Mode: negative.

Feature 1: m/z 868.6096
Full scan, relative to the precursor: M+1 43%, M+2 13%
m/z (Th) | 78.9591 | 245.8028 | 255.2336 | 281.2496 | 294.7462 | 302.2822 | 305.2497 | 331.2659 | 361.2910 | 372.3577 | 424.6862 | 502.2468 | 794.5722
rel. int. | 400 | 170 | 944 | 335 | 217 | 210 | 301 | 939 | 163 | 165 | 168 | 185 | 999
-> Level 3: PC 16:0_22:4 | C46H84NO8P | [M+CH3COO]-. Retention 15.9 min. CE 40.
Peak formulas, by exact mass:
  794.5722 = C45H81NO8P- loss of C3H6O2
  361.2910 = C27H37-
  331.2659 = C22H35O2-
  305.2497 = C20H33O2-
  281.2496 = C18H33O2-
  255.2336 = C16H31O2-
  78.9591 = O3P-

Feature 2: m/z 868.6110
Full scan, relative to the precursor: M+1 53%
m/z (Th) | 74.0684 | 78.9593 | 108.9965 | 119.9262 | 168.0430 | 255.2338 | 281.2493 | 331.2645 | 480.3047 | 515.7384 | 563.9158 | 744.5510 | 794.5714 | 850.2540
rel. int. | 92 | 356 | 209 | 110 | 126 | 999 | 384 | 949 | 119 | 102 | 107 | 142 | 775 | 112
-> Head-group and chain ions give phosphatidylcholine: PC 16:0_22:4, C46H84NO8P, [M+CH3COO]-. Chain lengths come from the fragments; sn-positions and double-bond positions are open. Retention 16.1 min. CE 40.
Peak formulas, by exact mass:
  794.5714 = C45H81NO8P- loss of C3H6O2
  744.5510 = C45H77O6P-•
  331.2645 = C22H35O2-
  281.2493 = C18H33O2-
  255.2338 = C16H31O2-
  168.0430 = C4H11NO4P-
  78.9593 = O3P-

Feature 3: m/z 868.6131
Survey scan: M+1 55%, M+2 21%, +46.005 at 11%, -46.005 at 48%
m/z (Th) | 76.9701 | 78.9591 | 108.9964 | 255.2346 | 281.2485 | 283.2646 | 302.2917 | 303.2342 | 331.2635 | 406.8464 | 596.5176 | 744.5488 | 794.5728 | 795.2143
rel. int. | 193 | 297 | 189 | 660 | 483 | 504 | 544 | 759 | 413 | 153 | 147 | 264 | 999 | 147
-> Lipid: PC 38:4 (C46H84NO8P, [M+CH3COO]-). Retention 16.1 min. CE 40.
Peak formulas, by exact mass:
  794.5728 = C45H81NO8P- loss of C3H6O2
  744.5488 = C45H77O6P-•
  596.5176 = C36H71NO3P-
  303.2342 = C20H31O2-
  283.2646 = C18H35O2-
  255.2346 = C16H31O2-
  78.9591 = O3P-

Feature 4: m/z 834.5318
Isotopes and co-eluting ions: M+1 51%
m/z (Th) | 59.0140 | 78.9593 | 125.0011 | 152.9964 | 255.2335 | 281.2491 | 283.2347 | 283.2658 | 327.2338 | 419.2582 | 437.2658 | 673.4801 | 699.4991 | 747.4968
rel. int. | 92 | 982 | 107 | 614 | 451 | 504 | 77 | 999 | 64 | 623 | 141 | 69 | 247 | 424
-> Fragments are those of a phosphatidylserine. Mass fits PS 18:0_22:6, C46H78NO10P, as [M-H]-. Retention 16.0 min. CE 40.
Peak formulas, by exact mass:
  699.4991 = C39H72O8P-
  419.2582 = C21H40O6P-
  327.2338 = C22H31O2-
  283.2658 = C18H35O2-
  281.2491 = C18H33O2-
  255.2335 = C16H31O2-
  152.9964 = C3H6O5P-
  78.9593 = O3P-
  59.0140 = C2H3O2-

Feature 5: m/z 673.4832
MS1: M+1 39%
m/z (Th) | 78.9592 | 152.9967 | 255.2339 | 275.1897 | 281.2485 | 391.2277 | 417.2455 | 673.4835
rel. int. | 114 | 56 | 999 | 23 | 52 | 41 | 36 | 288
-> Ion formula C37H70O8P-; adduct and structure open. Likely class: Glycerophospholipids. Retention 16.0 min. CE 40.
Peak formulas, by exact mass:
  673.4835 = C37H70O8P- (precursor)
  391.2277 = C19H36O6P-
  281.2485 = C18H33O2-
  255.2339 = C16H31O2-
  152.9967 = C3H6O5P-
  78.9592 = O3P-

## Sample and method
Sample origin: Mus musculus
Mass spectrometer: Thermo Q Exactive HF hybrid Orbitrap
Run details: genotype: wild type; material: anterior cingulate cortex; strain: C57 (wild-type control for Shank3b); sample source: Anterior Cingulate Cortex; treatment: WT; chromatography: Reversed phase; Thermo Hypersil GOLD aQ (100 x 2.1mm,1.9um)
Title: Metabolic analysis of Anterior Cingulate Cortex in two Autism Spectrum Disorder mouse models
